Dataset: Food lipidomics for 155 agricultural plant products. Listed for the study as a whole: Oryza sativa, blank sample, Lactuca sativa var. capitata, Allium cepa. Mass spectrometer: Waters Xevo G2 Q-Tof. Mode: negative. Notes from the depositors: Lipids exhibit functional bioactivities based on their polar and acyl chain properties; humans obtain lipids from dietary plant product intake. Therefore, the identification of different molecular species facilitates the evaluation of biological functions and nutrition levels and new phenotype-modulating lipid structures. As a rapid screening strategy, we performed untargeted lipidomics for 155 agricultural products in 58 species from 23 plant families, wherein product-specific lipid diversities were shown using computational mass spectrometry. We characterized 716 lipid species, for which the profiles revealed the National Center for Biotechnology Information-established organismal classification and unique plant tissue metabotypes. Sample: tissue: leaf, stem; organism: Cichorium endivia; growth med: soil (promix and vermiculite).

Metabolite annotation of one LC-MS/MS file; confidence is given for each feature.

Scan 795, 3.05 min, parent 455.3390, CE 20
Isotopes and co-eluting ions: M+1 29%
202.8409 11
250.7805 13
337.3103 100 C22H41O2-
337.3386 12
355.3181 44
Ion formula C26H47O6-; adduct and structure open.

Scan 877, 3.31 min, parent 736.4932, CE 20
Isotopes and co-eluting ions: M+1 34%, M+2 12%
152.9921 4
277.2195 94 C18H29O2-
277.3308 6
278.2274 19
279.2318 100 C18H31O2-
280.2402 26
476.2595 5 C26H39NO5P-
C41H71NO8P-; most likely C41H72NO8P as [M-H]-. No structure assigned.

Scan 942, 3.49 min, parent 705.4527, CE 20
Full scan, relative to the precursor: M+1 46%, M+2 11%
277.2198 100 C18H29O2-
278.2216 34
279.2292 5
445.2441 5
446.2361 11
705.4586 9 C40H66O8P- (precursor)
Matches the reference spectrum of *OCC(COP(=O)(O)OC)O* with * = 2 chains, 36:6 in total: C40H67O8P, ion [M-H]-.

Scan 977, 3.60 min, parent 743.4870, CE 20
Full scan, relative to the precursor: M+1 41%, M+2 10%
152.9953 7 C3H6O5P-
255.2336 100 C16H31O2-
256.2352 19
277.2174 51 C18H29O2-
278.2184 19
505.2593 9 C24H42O9P-
506.2596 6
743.4858 42 C40H72O10P- (precursor)
Lipid: PG 16:0_18:3 (C40H73O10P, [M-H]-). Double-bond positions are not determined.

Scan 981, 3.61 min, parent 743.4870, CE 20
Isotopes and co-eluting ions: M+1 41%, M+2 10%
152.9957 10 C3H6O5P-
255.2336 100 C16H31O2-
256.2384 20
277.2193 49 C18H29O2-
278.2222 11
506.2585 4
743.4895 59 C40H72O10P- (precursor)
PG 16:0_18:3, C40H73O10P, [M-H]-; phosphatidylglycerol (or its isomer BMP) by its class-specific fragments. Chain lengths come from the fragments; sn-positions and double-bond positions are open.

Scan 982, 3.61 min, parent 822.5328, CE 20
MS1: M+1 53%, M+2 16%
277.2172 100 C18H29O2-
278.2242 18
762.5117 45 C43H73NO8P-
763.5056 23
764.5132 8
822.5292 5 C45H77NO10P- (precursor)
Level 3: PC 18:3_18:3 | C44H76NO8P | [M+HCOO]-. Chain lengths come from the fragments; sn-positions and double-bond positions are open.

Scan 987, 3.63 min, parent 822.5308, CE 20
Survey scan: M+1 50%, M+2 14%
277.2167 100 C18H29O2-
278.2193 16
762.5059 53 C43H73NO8P-
763.5180 22
822.5411 4
phosphatidylcholine; PC 18:3_18:3; C44H76NO8P; [M+HCOO]-.

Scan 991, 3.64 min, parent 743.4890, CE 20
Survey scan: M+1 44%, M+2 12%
152.9956 7 C3H6O5P-
255.2324 100 C16H31O2-
256.2354 18
277.2168 52 C18H29O2-
278.2191 12
743.4881 63 C40H72O10P- (precursor)
phosphatidylglycerol (or its isomer BMP); PG 16:0_18:3; C40H73O10P; [M-H]-. Double-bond positions are not determined.

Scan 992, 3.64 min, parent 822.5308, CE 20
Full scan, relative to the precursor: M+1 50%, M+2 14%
277.2191 100 C18H29O2-
278.2253 17
762.5108 51 C43H73NO8P-
763.5238 36
764.5197 11 C43H75NO8P-
820.5162 5
Lipid: PC 18:3_18:3 (C44H76NO8P, [M+HCOO]-).

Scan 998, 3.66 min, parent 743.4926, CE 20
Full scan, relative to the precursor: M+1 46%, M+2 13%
152.9959 6 C3H6O5P-
255.2321 100 C16H31O2-
256.2384 17
277.2166 50 C18H29O2-
278.2236 7
743.4921 57 C40H72O10P- (precursor)
[M-H]- of PG 16:0_18:3, C40H73O10P (rule-based lipid annotation). Double-bond positions are not determined.

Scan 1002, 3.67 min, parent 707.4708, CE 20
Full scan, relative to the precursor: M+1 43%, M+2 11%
167.0108 4 C4H8O5P-
277.2168 90 C18H29O2-
278.2210 21
279.2330 100 C18H31O2-
280.2373 26
707.4749 31
C40H68O8P-; most likely C40H69O8P as [M-H]-. No structure assigned. Likely class: Glycerophospholipids.
Structure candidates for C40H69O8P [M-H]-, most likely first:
  CCCCCC=CCC=CCC=CCCCCC(=O)OCC(COP(=O)(O)OC)OC(=O)CCCCCCCC=CCC=CCCCCC (in silico) (16%)
  none of these (84%)

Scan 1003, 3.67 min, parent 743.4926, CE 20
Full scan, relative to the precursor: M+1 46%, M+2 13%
152.9946 11 C3H6O5P-
253.2167 5 C16H29O2-
255.2341 100 C16H31O2-
256.2401 16
277.2200 49
278.2216 12
279.2311 21 C18H31O2-
507.2746 23 C24H44O9P-
743.4920 60 C40H72O10P- (precursor)
Head-group and chain ions give phosphatidylglycerol (or its isomer BMP): PG 16:0_18:3, C40H73O10P, [M-H]-. Chain lengths come from the fragments; sn-positions and double-bond positions are open.

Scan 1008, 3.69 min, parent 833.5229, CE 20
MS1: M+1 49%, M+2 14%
152.9953 6 C3H6O5P-
222.9984 5
241.0110 18 C6H10O8P-
255.2328 26 C16H31O2-
256.2369 4
279.2331 31 C18H31O2-
280.2363 8
297.0367 3
315.0487 2
391.2271 12
392.2277 2
553.2814 9 C25H46O11P-
554.2880 2
571.2825 2
577.2755 2 C27H46O11P-
817.5361 2
833.5234 100 C43H78O13P- (precursor)
[M-H]- of PI 16:0_18:2, C43H79O13P (rule-based lipid annotation). Double-bond positions are not determined.

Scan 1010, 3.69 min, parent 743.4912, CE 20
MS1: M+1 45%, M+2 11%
152.9955 10 C3H6O5P-
227.0350 8 C13H7O4-
253.2160 19 C16H29O2-
255.2341 10 C16H31O2-
256.2292 6
277.2159 14 C18H29O2-
279.2325 100 C18H31O2-
280.2382 20
507.2777 77
508.2805 22
509.2827 4
743.4931 63 C40H72O10P- (precursor)
Fragments are those of a phosphatidylglycerol (or its isomer BMP). Mass fits PG 34:3, C40H73O10P, as [M-H]-. Sum composition; the individual chains are not resolved.

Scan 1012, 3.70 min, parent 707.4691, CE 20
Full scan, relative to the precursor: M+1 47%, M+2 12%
277.2167 100 C18H29O2-
278.2176 30
279.2337 89 C18H31O2-
280.2393 24
707.4687 30 C40H68O8P- (precursor)
C40H68O8P-; most likely C40H69O8P as [M-H]-. No structure assigned.
Structure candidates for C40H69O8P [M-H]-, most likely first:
  CCCCCC=CCC=CCC=CCCCCC(=O)OCC(COP(=O)(O)OC)OC(=O)CCCCCCCC=CCC=CCCCCC (in silico) (16%)
  none of these (84%)

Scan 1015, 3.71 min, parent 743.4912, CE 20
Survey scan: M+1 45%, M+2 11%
152.9951 11 C3H6O5P-
227.0343 8
253.2154 20 C16H29O2-
255.2322 5 C16H31O2-
279.2340 100 C18H31O2-
280.2368 20
507.2738 84 C24H44O9P-
508.2775 26
743.4902 60 C40H72O10P- (precursor)
phosphatidylglycerol (or its isomer BMP); PG 16:1_18:2; C40H73O10P; [M-H]-.

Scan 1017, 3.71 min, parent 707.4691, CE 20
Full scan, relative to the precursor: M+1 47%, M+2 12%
110.9869 6
277.2175 72 C18H29O2-
278.1957 7
278.2210 18
279.2337 100 C18H31O2-
280.2372 15
707.4645 33 C40H68O8P- (precursor)
C40H68O8P-; most likely C40H69O8P as [M-H]-. No structure assigned.
Structure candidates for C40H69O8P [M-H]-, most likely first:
  CCCCCC=CCC=CCC=CCCCCC(=O)OCC(COP(=O)(O)OC)OC(=O)CCCCCCCC=CCC=CCCCCC (in silico) (16%)
  none of these (84%)

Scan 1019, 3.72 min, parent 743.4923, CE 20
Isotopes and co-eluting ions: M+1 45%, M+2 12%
152.9962 9 C3H6O5P-
227.0298 5
253.2191 17 C16H29O2-
279.2327 100 C18H31O2-
280.2371 24
507.2740 84 C24H44O9P-
508.2806 23
743.4916 36 C40H72O10P- (precursor)
PG 16:1_18:2, C40H73O10P, [M-H]-; phosphatidylglycerol (or its isomer BMP) by its class-specific fragments. Double-bond positions are not determined.
